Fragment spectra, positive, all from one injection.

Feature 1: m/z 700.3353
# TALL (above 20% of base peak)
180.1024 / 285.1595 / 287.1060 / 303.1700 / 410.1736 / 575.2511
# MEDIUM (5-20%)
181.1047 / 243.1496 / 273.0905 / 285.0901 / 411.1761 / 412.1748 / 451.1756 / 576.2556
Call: C35H50N5O8S+; most likely C35H49N5O8S as [M+H]+. No structure assigned. Likely class: Tetrapyrroles and derivatives. RT 2.3 min.
Fragment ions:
  180.1024 C10H14NO2+
  243.1496 C15H19N2O+
  303.1700 C17H23N2O3+
  451.1756 C26H27O7+
Structure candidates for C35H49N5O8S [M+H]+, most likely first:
  CCC1=C(C)C(Cc2[nH]c(Cc3[nH]c(CC4NC(=O)C(C)=C4CC)c(C)c3CCC(=O)O)c(CCC(=O)NCCS(=O)(=O)O)c2C)NC1=O (in silico) (0.06)
  CCC1=C(C)C(Cc2[nH]c(Cc3[nH]c(CC4NC(=O)C(C)=C4CC)c(C)c3CCC(=O)NCCS(=O)(=O)O)c(CCC(=O)O)c2C)NC1=O (in silico) (0.05)
  something else (0.89)

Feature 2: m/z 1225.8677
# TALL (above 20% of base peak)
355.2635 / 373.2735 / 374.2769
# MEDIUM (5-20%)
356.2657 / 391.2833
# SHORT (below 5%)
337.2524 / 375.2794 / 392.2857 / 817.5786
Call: Unassigned. RT 2.5 min.

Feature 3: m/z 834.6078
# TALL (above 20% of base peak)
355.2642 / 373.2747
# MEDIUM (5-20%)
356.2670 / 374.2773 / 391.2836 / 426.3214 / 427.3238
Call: Composition C48H84NO10+; not identified further. Likely class: Steroids and steroid derivatives. RT 2.6 min.
Fragment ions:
  355.2642 C24H35O2+
  373.2747 C24H37O3+
  391.2836 C24H39O4+
  426.3214 C24H44NO5+

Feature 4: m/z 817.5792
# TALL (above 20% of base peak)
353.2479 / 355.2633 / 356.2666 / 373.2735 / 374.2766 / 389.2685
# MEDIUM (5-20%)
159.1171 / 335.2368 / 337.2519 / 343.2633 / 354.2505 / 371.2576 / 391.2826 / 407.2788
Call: Tentative composition C48H81O10+. Likely class: Steroids and steroid derivatives. RT 2.6 min.
Fragment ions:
  159.1171 C12H15+
  335.2368 C24H31O+
  337.2519 C24H33O+
  343.2633 C23H35O2+
  353.2479 C24H33O2+
  355.2633 C24H35O2+
  371.2576 C24H35O3+
  373.2735 C24H37O3+
  389.2685 C24H37O4+
  391.2826 C24H39O4+
  407.2788 C24H39O5+

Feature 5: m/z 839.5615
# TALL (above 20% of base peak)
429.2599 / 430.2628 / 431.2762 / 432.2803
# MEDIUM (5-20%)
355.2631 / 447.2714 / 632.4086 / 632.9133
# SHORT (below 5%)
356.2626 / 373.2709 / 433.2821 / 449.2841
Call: Composition C48H80NaO10+; not identified further. Likely class: Steroids and steroid derivatives. RT 2.6 min.
Fragment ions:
  373.2709 C22H38NaO3+

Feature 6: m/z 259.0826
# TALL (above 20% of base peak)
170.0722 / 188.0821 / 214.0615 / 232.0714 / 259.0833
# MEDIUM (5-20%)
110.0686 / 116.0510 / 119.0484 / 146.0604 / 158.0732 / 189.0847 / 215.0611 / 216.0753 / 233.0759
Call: C12H11N4O3+; most likely C12H10N4O3 as [M+H]+. No structure assigned. Likely class: Pteridines and derivatives. RT 1.8 min.
Fragment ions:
  119.0484 C8H7O+
  146.0604 C9H8NO+
  170.0722 C10H8N3+ loss of C2H3NO3
  188.0821 C10H10N3O+ loss of C2HNO2
  214.0615 C11H8N3O2+ loss of CH3NO
  232.0714 C11H10N3O3+ loss of HCN
  259.0833 precursor
Structure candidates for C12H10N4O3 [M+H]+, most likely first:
  11-hydroxylumichrome, Cc1cc2nc3[nH]c(=O)[nH]c(=O)c3nc2cc1CO (0.30)
  8-(hydroxymethyl)-7-methyl-1H-benzo[g]pteridine-2,4-dione, Cc1cc2nc3c(=O)[nH]c(=O)nc-3[nH]c2cc1CO (in silico) (0.06)
  something else (0.64)

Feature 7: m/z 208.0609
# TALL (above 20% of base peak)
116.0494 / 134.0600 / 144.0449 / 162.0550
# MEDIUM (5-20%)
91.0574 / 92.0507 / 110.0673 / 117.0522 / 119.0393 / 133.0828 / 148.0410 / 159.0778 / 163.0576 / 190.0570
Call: C10H10NO4+; most likely C10H9NO4 as [M+H]+. No structure assigned. Likely class: Indoles and derivatives. RT 1.7 min.
Fragment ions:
  92.0507 C6H6N+
  116.0494 C8H6N+ loss of C2H4O4
  134.0600 C8H8NO+ loss of C2H2O3
  144.0449 C9H6NO+ loss of CH2O2 + H2O
  162.0550 C9H8NO2+ loss of CH2O2
Structure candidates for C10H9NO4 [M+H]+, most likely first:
  2-(7-hydroxy-2-oxo-1,3-dihydroindol-3-yl)acetic acid, O=C(O)CC1C(=O)Nc2c(O)cccc21 (0.14)
  2-(6-hydroxy-2-oxo-1,3-dihydroindol-3-yl)acetic acid, O=C(O)CC1C(=O)Nc2cc(O)ccc21 (0.05)
  2-(5-hydroxy-2-oxo-1,3-dihydroindol-3-yl)acetic acid, O=C(O)CC1C(=O)Nc2ccc(O)cc21 (in silico) (0.03)
  something else (0.78)

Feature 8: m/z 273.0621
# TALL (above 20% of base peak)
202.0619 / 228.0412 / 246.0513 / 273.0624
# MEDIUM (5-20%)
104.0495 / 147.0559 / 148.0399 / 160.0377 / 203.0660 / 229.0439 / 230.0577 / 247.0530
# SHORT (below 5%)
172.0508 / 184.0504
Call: C12H9N4O4+; most likely C12H8N4O4 as [M+H]+. No structure assigned. Likely class: Pteridines and derivatives. RT 1.9 min.
Fragment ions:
  104.0495 C7H6N+
  147.0559 C8H7N2O+
  148.0399 C8H6NO2+
  172.0508 C9H6N3O+
  184.0504 C10H6N3O+ loss of C2H3NO3
  202.0619 C10H8N3O2+ loss of C2HNO2
  228.0412 C11H6N3O3+ loss of CH3NO
  230.0577 C11H8N3O3+ loss of HNCO
  246.0513 C11H8N3O4+ loss of HCN
  273.0624 precursor
Structure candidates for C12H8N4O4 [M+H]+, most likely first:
  10-methyl-2,4-dioxobenzo[g]pteridine-7-carboxylic acid, Cn1c2nc(=O)[nH]c(=O)c-2nc2cc(C(=O)O)ccc21 (0.25)
  7-methyl-2,4-dioxo-1H-benzo[g]pteridine-8-carboxylic acid, Cc1cc2nc3c(=O)[nH]c(=O)[nH]c3nc2cc1C(=O)O (0.18)
  8-methyl-2,4-dioxo-1H-benzo[g]pteridine-7-carboxylic acid, Cc1cc2nc3[nH]c(=O)[nH]c(=O)c3nc2cc1C(=O)O (0.11)
  4-(2,6-dioxo-3,5-dihydropurin-8-yl)benzoic acid, O=C1NC(=O)C2N=C(c3ccc(C(=O)O)cc3)N=C2N1 (0.05)
  something else (0.41)

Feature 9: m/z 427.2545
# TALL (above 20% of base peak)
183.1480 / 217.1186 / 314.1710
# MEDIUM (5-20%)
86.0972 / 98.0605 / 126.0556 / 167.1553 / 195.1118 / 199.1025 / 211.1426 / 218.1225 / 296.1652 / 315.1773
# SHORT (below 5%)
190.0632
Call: C20H35N4O6+; most likely C20H34N4O6 as [M+H]+. No structure assigned. Likely class: Polypeptides. RT 1.6 min.
Fragment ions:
  86.0972 C5H12N+
  98.0605 C5H8NO+
  126.0556 C6H8NO2+
  167.1553 C10H19N2+
  183.1480 C10H19N2O+
  195.1118 C10H15N2O2+
  199.1025 C4H15N4O5+
  217.1186 C9H17N2O4+
  296.1652 C19H22NO2+
  314.1710 C14H24N3O5+
Structure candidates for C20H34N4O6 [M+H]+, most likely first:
  CC(C)CC(N)C(=O)N1CCCC1C(=O)N1CCCC1C(=O)NC(C(=O)O)C(C)O (in silico) (0.12)
  CCC(C)C(N)C(=O)N1CCCC1C(=O)N1CCCC1C(=O)NC(C(=O)O)C(C)O (in silico) (0.08)
  something else (0.80)

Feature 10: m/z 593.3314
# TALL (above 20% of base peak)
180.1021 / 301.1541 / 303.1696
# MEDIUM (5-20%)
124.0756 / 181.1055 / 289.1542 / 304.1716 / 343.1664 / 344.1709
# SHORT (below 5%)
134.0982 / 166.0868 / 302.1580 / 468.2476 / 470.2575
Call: C33H45N4O6+; most likely C33H44N4O6 as [M+H]+. No structure assigned. Likely class: Tetrapyrroles and derivatives. RT 2.6 min.
Fragment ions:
  124.0756 C7H10NO+
  180.1021 C10H14NO2+
  289.1542 C16H21N2O3+
  301.1541 C17H21N2O3+
  303.1696 C17H23N2O3+
  343.1664 C19H23N2O4+
  468.2476 C26H34N3O5+
Structure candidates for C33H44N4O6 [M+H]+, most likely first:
  Urobilinogen, CCC1=C(C)C(Cc2[nH]c(Cc3[nH]c(CC4NC(=O)C(C)=C4CC)c(C)c3CCC(=O)O)c(CCC(=O)O)c2C)NC1=O (0.47)
  CCC1=C(C)C(Cc2[nH]c(Cc3[nH]c(CC4NC(=O)C(CC)=C4C)c(C)c3CCC(=O)O)c(CCC(=O)O)c2C)NC1=O (0.14)
  something else (0.39)

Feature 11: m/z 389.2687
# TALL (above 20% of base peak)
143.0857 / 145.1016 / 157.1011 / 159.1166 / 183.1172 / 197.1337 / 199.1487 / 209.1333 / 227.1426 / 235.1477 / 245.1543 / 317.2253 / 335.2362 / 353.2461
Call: Composition C24H37O4+; not identified further. Likely class: Steroids and steroid derivatives. May be an in-source fragment. RT 2.5 min.
Fragment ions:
  143.0857 C11H11+
  145.1016 C11H13+
  157.1011 C12H13+
  159.1166 C12H15+
  183.1172 C14H15+
  197.1337 C15H17+
  199.1487 C15H19+
  209.1333 C16H17+
  227.1426 C16H19O+
  245.1543 C16H21O2+
  317.2253 C24H29+ loss of H8O4
  335.2362 C24H31O+ loss of 3 H2O
  353.2461 C24H33O2+ loss of 2 H2O

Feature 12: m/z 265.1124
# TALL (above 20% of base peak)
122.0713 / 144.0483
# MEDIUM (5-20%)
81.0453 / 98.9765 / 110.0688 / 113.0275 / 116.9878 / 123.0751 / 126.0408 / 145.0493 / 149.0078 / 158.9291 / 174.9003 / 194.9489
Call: Composition C12H17N4OS+; not identified further. Likely class: Diazines. RT 0.4 min.
Fragment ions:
  81.0453 C4H5N2+
  122.0713 C6H8N3+
  144.0483 C6H10NOS+

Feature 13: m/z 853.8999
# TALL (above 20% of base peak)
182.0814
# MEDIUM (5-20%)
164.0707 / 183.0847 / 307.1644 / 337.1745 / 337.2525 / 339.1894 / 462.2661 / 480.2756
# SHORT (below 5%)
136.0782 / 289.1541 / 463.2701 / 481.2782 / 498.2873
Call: Not annotated. RT 2.1 min.

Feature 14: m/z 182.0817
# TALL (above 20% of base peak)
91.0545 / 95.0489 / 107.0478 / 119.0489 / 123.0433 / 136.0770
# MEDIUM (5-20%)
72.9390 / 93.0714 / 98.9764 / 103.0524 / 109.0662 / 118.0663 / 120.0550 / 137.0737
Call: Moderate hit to Tyrosine, c1cc(O)ccc1CC(N)C(=O)O; C9H11NO3 as [M+H]+. The formula is firmer than the structure. RT 0.4 min.
Fragment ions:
  91.0545 C7H7+ loss of C2H5NO3
  95.0489 C6H7O+ loss of C3H5NO2
  109.0662 C7H9O+ loss of C2H3NO2
  119.0489 C8H7O+ loss of CH5NO2
  123.0433 C7H7O2+ loss of C2H5NO
  136.0770 C8H10NO+ loss of CH2O2

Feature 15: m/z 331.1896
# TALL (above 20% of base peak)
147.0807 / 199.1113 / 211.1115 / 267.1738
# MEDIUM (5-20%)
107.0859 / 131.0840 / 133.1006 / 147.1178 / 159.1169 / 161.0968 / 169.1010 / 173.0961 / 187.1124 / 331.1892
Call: Composition C20H27O4+; not identified further. RT 2.2 min.
Fragment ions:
  107.0859 C8H11+
  133.1006 C10H13+
  147.0807 C10H11O+
  147.1178 C11H15+
  159.1169 C12H15+
  161.0968 C11H13O+
  169.1010 C13H13+
  173.0961 C12H13O+
  187.1124 C13H15O+
  199.1113 C14H15O+
  211.1115 C15H15O+
  267.1738 C19H23O+ loss of CH2O2 + H2O
  331.1892 precursor

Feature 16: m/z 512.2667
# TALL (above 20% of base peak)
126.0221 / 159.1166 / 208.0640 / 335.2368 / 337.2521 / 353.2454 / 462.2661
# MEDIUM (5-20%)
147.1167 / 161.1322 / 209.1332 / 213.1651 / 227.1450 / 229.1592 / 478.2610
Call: Level 3: related to the [M+H-H2O]+ ion of taurohyocholic acid, CC(CCC(=O)NCCS(=O)(=O)O)C1CCC2C3C(O)C(O)C4CC(O)CCC4(C)C3CCC12C, with +O -H2 (+13.9793 Da). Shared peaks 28, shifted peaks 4. Ion formula C26H42NO7S+. The link is tentative. RT 2.2 min.
Fragment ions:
  126.0221 C2H8NO3S+
  147.1167 C11H15+
  159.1166 C12H15+
  161.1322 C12H17+
  208.0640 C7H14NO4S+
  209.1332 C16H17+
  213.1651 C16H21+
  229.1592 C16H21O+
  337.2521 C24H33O+

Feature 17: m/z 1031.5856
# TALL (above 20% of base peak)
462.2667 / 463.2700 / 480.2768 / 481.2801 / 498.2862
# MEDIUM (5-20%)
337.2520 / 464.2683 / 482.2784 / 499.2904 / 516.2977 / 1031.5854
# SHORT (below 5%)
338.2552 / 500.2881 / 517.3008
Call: Composition C52H91N2O14S2+; not identified further. Likely class: Steroids and steroid derivatives. RT 2.2 min.

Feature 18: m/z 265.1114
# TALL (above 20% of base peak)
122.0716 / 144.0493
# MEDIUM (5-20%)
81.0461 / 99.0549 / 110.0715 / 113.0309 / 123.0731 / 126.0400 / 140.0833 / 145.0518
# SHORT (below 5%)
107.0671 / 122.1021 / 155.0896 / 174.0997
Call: Composition C12H17N4OS+; not identified further. Likely class: Diazines. RT 0.9 min.
Fragment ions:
  99.0549 C4H7N2O+
  110.0715 C5H8N3+
  122.0716 C6H8N3+
  140.0833 C6H10N3O+
  155.0896 C9H15S+

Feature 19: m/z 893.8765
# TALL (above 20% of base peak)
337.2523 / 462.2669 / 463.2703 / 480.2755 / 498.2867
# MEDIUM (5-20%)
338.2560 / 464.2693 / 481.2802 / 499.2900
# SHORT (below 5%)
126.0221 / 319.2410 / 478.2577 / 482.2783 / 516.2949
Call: Not annotated. RT 2.1 min.

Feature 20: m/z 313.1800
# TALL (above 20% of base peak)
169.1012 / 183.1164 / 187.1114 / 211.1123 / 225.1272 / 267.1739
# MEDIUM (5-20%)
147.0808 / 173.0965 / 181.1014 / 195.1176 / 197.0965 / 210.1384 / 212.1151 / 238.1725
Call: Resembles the [M+H-H2O]+ spectrum of 9-hydroxy-1,4a-dimethyl-7-propan-2-yl-2,3,4,9,10,10a-hexahydrophenanthrene-1-carboxylic acid (CC(C)c1ccc2c(c1)C(O)CC1C(C)(C(=O)O)CCCC21C, m/z 299.2006); the precursor differs by +O -H2. (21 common, 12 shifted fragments) Ion formula C20H25O3+. Treat the relationship as a lead only. RT 2.2 min.
Fragment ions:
  147.0808 C10H11O+
  169.1012 C13H13+
  173.0965 C12H13O+
  181.1014 C14H13+
  183.1164 C14H15+
  187.1114 C13H15O+
  195.1176 C15H15+
  197.0965 C14H13O+
  211.1123 C15H15O+
  225.1272 C16H17O+ loss of C4H8O2
  267.1739 C19H23O+ loss of CH2O2

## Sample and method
Species: Mus musculus
Mass spectrometer: impact
Study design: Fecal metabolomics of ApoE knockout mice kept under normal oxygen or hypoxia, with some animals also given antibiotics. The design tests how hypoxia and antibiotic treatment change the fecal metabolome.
Material: feces
Genotype: ApoE knockout
Dataset: ApoE-Knockout Mice Hypoxia Antibiotics
Keywords: Fecal, Mouse, Hypoxia
